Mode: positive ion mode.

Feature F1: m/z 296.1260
134.0968=100 "C9H12N+"
105.0701=23 "C8H9+"
71.0859=17 "C5H11+"
81.0702=16 "C6H9+"
99.0806=16 "C6H11O+"
95.0857=15 "C7H11+"
67.0547=15 "C5H7+"
277.2164=15
69.0703=13 "C5H9+"
91.8893=13
93.0701=13 "C7H9+"
107.0860=12 "C8H11+"
83.0858=11 "C6H11+"
97.1013=11 "C7H13+"
109.1014=10 "C8H13+"
87.0441=10 "C4H7O2+"
151.1120=10 "C10H15O+"
119.0860=9 "C9H11+"
133.1017=9 "C10H13+"
135.0999=9
145.1015=8 "C11H13+"
279.2317=7
C16H19NNaO3+; most likely C16H19NO3 as [M+Na]+. No structure assigned. Another ion of the same compound would help confirm this. (p = 0.90). RT = 227 s

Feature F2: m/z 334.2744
334.2742=100 "C21H36NO2+ precursor"
91.0543=45 "C7H7+"
242.2115=23 "C14H28NO2+"
58.0656=14 "C3H8N+"
119.0858=4 "C9H11+"
243.2150=4
92.0576=3
95.0856=1
81.0701=1
263.1648=1
279.2320=1
97.0649=1
210.1131=1
109.1013=1
C21H36NO2+; most likely C21H36NO2 as [M]+. No structure assigned. Class: Benzene and substituted derivatives. (p = 0.98). RT = 228 s.
Ranked candidates for C21H36NO2 [M]+: C[N+](C)(CCCCCCCCCCCC(=O)O)Cc1ccccc1 (in silico), p=0.20; something else, p=0.80

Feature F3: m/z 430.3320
430.3321=100 "C27H44NO3+ precursor"
180.1023=29 "C10H14NO2+"
168.1022=20 "C9H14NO2+"
128.0710=20 "C6H10NO2+"
414.3369=15
273.2215=14 "C19H29O+"
118.0865=11 "C5H12NO2+"
161.1327=9 "C12H17+"
255.2108=6 "C19H27+"
81.0701=6 "C6H9+"
126.0917=5 "C7H12NO+"
133.1016=5 "C10H13+"
150.0916=5 "C9H12NO+"
83.0857=5 "C6H11+"
306.1345=5
121.1015=5 "C9H13+"
145.1017=4 "C11H13+"
95.0857=4 "C7H11+"
293.1860=4
181.1056=4
125.0966=4 "C8H13O+"
89.0599=4
Ion formula probably C27H44NO3+. (p = 0.89). RT = 210 s

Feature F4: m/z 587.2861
462.2027=100 "C26H28N3O5+"
463.2081=91
180.1022=59 "C10H14NO2+"
404.1967=54 "C24H26N3O3+"
464.2176=52 "C26H30N3O5+"
444.1921=48 "C26H26N3O4+"
390.1811=43 "C23H24N3O3+"
89.0598=30
448.1878=24 "C25H26N3O5+"
297.1235=20 "C17H17N2O3+"
405.2002=20
285.1238=19 "C16H17N2O3+"
465.2225=18
587.2853=18 "C33H39N4O6+ precursor"
133.0862=17
124.0759=16 "C7H10NO+"
73.0287=15 "C3H5O2+"
189.1028=14 "C11H13N2O+"
445.1968=11
239.1179=10 "C15H15N2O+"
164.0704=10 "C9H10NO2+"
331.1675=9
C33H39N4O6+; most likely C33H38N4O6 as [M+H]+. No structure assigned. (p = 0.93). RT = 229 s

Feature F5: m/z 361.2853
361.2849=100 "C22H37N2O2+ precursor"
72.0811=95 "C4H10N+"
344.2589=61 "C22H34NO2+"
81.0701=41 "C6H9+"
67.0546=40 "C5H7+"
273.1855=25 "C18H25O2+"
151.0757=24 "C9H11O2+"
163.0757=22 "C10H11O2+"
345.2619=21
109.1015=20 "C8H13+"
245.1904=20 "C17H25O+"
255.1748=20
147.0808=19 "C10H11O+"
290.2115=19 "C18H28NO2+"
69.0703=19 "C5H9+"
123.0444=16 "C7H7O2+"
57.0704=16 "C4H9+"
95.0857=15 "C7H11+"
203.1073=14 "C13H15O2+"
123.1172=13 "C9H15+"
171.1172=12 "C13H15+"
175.0757=12 "C11H11O2+"
Ion formula probably C22H37N2O2+. (p = 0.52). RT = 236 s

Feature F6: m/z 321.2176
196.1338=100 "C11H18NO2+"
136.1125=29 "C9H14N+"
261.1963=17 "C16H25N2O+"
321.2175=12 "C18H29N2O3+ precursor"
197.1372=12
178.1230=9 "C11H16NO+"
126.0917=8 "C7H12NO+"
91.0543=7 "C7H7+"
83.0857=4 "C6H11+"
228.2323=3
137.1158=3
196.0981=3
262.2000=3
55.0548=3
58.0656=2
180.1025=2
303.2066=2
108.0810=1
119.0859=1
188.0709=1
229.2355=1
Ion formula probably C18H29N2O3+. (p = 0.81). RT = 229 s

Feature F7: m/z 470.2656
345.1811=100 "C19H25N2O4+"
470.2654=63 "C26H36N3O5+ precursor"
180.1023=38 "C10H14NO2+"
166.0865=25 "C9H12NO2+"
346.1849=19
126.0918=16 "C7H12NO+"
86.0966=12 "C5H12N+"
83.0857=11 "C6H11+"
55.0548=10 "C4H7+"
285.1598=7 "C17H21N2O2+"
89.0598=7
110.0715=6 "C5H8N3+"
303.1709=5 "C17H23N2O3+"
152.0709=5 "C8H10NO2+"
178.0868=4 "C10H12NO2+"
179.1184=4 "C10H15N2O+"
156.0771=4 "C6H10N3O2+"
108.0809=4
133.0863=4
227.1760=4
124.0760=4
181.1058=4
The ion is C26H36N3O5+. May be an in-source fragment. (p = 0.91). RT = 193 s

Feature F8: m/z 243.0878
243.0879=100 "C12H11N4O2+ precursor"
172.0872=15 "C10H10N3+"
216.0770=12 "C11H10N3O2+"
200.0824=3 "C11H10N3O+"
217.0808=1
198.0666=1 "C11H8N3O+"
173.0906=1
218.0925=1
174.1029=1
190.0975=1
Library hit: lumichrome; C12H10N4O2; [M+H]+; Cc1cc2nc3[nH]c(=O)[nH]c(=O)c3nc2cc1C. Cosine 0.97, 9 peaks. RT = 181 s

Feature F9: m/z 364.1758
133.0652=100 "C9H9O+"
209.0813=53 "C11H13O4+"
311.1282=36 "C19H19O4+"
191.0708=30 "C11H11O3+"
166.0866=27 "C9H12NO2+"
148.0760=13
301.1550=11
194.0820=11 "C10H12NO3+"
134.0686=11
319.1651=10
273.1605=10
269.1179=9 "C17H17O3+"
210.0849=8
175.0755=7 "C11H11O2+"
312.1318=7
179.0707=6 "C10H11O3+"
235.0968=5 "C13H15O4+"
180.1024=5 "C10H14NO2+"
302.1586=4
320.2221=4
105.0701=4
168.1022=4
The ion is C19H26NO6+. (p = 1.00). RT = 195 s

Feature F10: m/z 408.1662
355.1180=100 "C20H19O6+"
313.1074=53 "C18H17O5+"
180.1023=51 "C10H14NO2+"
356.1216=24
373.1284=16 "C20H21O7+"
314.1107=12
282.1335=11 "C14H20NO5+"
281.0811=7 "C17H13O4+"
271.0962=6 "C16H15O4+"
126.0917=5
305.1871=4
84.0810=4
374.1315=3
181.1059=3
83.0858=3
206.0820=3
266.1387=3
55.0547=3
282.0849=2
408.1626=2 "C20H26NO8+ precursor"
355.2032=2
107.0857=2
The ion is C20H26NO8+. (p = 0.99). RT = 197 s

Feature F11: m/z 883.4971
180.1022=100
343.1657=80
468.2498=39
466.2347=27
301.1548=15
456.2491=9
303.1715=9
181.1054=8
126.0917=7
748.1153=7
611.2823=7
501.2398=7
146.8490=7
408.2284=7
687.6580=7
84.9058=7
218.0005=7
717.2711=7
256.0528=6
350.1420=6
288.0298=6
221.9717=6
Not annotated. RT = 226 s

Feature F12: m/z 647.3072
180.1024=100 "C10H14NO2+"
166.0865=58 "C9H12NO2+"
337.1194=56 "C19H17N2O4+"
204.0657=43 "C11H10NO3+"
138.0920=39 "C8H12NO+"
297.1238=34 "C17H17N2O3+"
285.1235=26 "C16H17N2O3+"
432.1920=25 "C25H26N3O4+"
450.2023=24 "C25H28N3O5+"
339.1341=19 "C19H19N2O4+"
325.1187=17 "C18H17N2O4+"
110.0966=17 "C7H12N+"
190.0505=15 "C10H8NO3+"
327.1337=14 "C18H19N2O4+"
299.1394=13 "C17H19N2O3+"
338.1214=13
476.1820=12 "C26H26N3O6+"
490.1982=12 "C27H28N3O6+"
148.0761=12 "C9H10NO+"
311.1024=12 "C17H15N2O4+"
451.2051=12
136.0763=12 "C8H10NO+"
C35H43N4O8+; most likely C35H42N4O8 as [M+H]+. No structure assigned. Class: Tetrapyrroles and derivatives. (p = 0.94). RT = 231 s.
Ranked candidates for C35H42N4O8 [M+H]+: CCC1=C(C)C(Cc2[nH]c(C3c4[nH]c(Cc5[nH]c(C=O)c(C)c5CCO)c(C)c4C(=O)C3C(=O)OC)c(CCC(=O)O)c2C)NC1=O (in silico), p=0.13; C=CC1=C(C)C(Cc2[nH]c(C3c4[nH]c(CC5(CO)NC(=O)C(C)=C5CC)c(C)c4C(=O)C3C(=O)OC)c(CCC(=O)O)c2C)NC1=O, p=0.06; something else, p=0.81

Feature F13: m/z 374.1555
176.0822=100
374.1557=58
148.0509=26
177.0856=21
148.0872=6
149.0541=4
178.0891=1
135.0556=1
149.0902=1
Not annotated. RT = 189 s

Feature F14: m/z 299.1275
133.0652=100 "C9H9O+"
107.0493=83 "C7H7O+"
263.1070=17 "C18H15O2+"
149.0597=13 "C9H9O2+"
188.1650=9
134.0686=8
245.0962=8 "C18H13O+"
145.0649=8 "C10H9O+"
283.1746=7
108.0525=7
133.0861=6
89.0598=6
158.1907=6
81.0701=6
159.0802=6 "C11H11O+"
281.1172=6 "C18H17O3+"
57.0704=6
91.8895=5
87.0442=5
58.0657=5
121.0650=4 "C8H9O+"
95.0857=4
[M+H]+ of C18H18O4. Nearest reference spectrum Enterolactone, O=C1OCC(Cc2cccc(O)c2)C1Cc1cccc(O)c1; the fit is partial, so an isomer is as likely. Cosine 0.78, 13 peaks. RT = 230 s

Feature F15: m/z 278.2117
278.2118=100 "C17H28NO2+ precursor"
80.0497=25 "C5H6N+"
149.0238=8
219.0577=3
95.0856=3 "C7H11+"
218.1908=3 "C15H24N+"
120.0812=3 "C8H10N+"
55.0548=3 "C4H7+"
69.0703=3 "C5H9+"
97.0649=3 "C6H9O+"
81.0702=3 "C6H9+"
83.0857=3 "C6H11+"
91.8881=2
83.0494=2 "C5H7O+"
86.0966=2 "C5H12N+"
243.1389=2
57.0704=2 "C4H9+"
101.8992=2
109.0654=2 "C7H9O+"
179.0695=2
136.0764=2 "C8H10NO+"
196.1741=2
The ion is C17H28NO2+. (p = 0.98). RT = 200 s

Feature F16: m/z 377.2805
359.2697=100 "C22H35N2O2+"
72.0811=94 "C4H10N+"
377.2801=71 "C22H37N2O3+ precursor"
342.2428=47 "C22H32NO2+"
121.1015=39 "C9H13+"
360.2726=31
243.1749=27 "C17H23O+"
271.1691=21
107.0856=21 "C8H11+"
79.0545=20 "C6H7+"
109.1015=20 "C8H13+"
67.0546=19 "C5H7+"
151.0757=17 "C9H11O2+"
95.0856=16 "C7H11+"
93.0700=15 "C7H9+"
288.1964=15 "C18H26NO2+"
147.0808=14 "C10H11O+"
261.1832=14
119.0859=14 "C9H11+"
343.2463=13
225.1638=13
81.0701=13 "C6H9+"
C22H37N2O3+; most likely C22H36N2O3 as [M+H]+. No structure assigned. (p = 0.93). RT = 222 s

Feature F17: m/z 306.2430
306.2429=100 "C19H32NO2+ precursor"
80.0497=26 "C5H6N+"
180.1022=15 "C10H14NO2+"
181.1056=8
69.0702=2 "C5H9+"
83.0857=2 "C6H11+"
55.0547=1 "C4H7+"
81.0530=1
126.0917=1 "C7H12NO+"
57.0704=1
97.1013=1
138.0918=1
The ion is C19H32NO2+. (p = 1.00). RT = 226 s.
Ranked candidates for C19H32NO2 [M]+: 14-pyridin-1-ium-1-yltetradecanoic acid, O=C(O)CCCCCCCCCCCCC[n+]1ccccc1, p=0.27; something else, p=0.73

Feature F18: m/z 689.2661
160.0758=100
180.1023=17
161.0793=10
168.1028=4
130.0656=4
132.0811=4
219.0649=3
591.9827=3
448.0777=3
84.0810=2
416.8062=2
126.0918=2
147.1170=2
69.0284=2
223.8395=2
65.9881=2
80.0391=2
Not annotated. RT = 215 s

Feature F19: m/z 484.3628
413.3055=100 "C27H41O3+"
414.3086=29
431.3158=25 "C27H43O4+"
159.1167=14 "C12H15+"
95.0857=14 "C7H11+"
415.3214=14
145.1015=14 "C11H13+"
81.0701=13 "C6H9+"
255.2110=12 "C19H27+"
241.1951=11 "C18H25+"
213.1641=11 "C16H21+"
133.1016=10 "C10H13+"
105.0700=10 "C8H9+"
180.1022=10
101.0599=10
253.1951=10 "C19H25+"
121.1015=10 "C9H13+"
109.1014=10 "C8H13+"
367.3001=9
161.1328=9 "C12H17+"
157.1014=9 "C12H13+"
397.3114=9
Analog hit: trihydroxycholestanoic acid | CC(CCCC(C)C1CCC2C3C(O)CC4CC(O)CCC4(C)C3CC(O)C12C)C(=O)O | [M+NH4]+ | delta +15.9949 | +O. Likely C27H46O6, observed as [M+NH4]+. The scaffold is a hypothesis. RT = 235 s

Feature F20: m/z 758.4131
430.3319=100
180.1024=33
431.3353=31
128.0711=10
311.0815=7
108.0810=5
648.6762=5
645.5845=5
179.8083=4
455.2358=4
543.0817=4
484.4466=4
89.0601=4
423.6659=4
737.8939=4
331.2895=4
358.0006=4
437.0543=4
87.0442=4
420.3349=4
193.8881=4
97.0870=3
Unassigned. RT = 205 s

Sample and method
Organism or sample type: Homo sapiens
Acquired on: Q Exactive
Preparation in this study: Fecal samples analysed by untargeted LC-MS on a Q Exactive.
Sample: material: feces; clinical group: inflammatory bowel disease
Dataset: IBD Stool Samples Metabolomics
Accession: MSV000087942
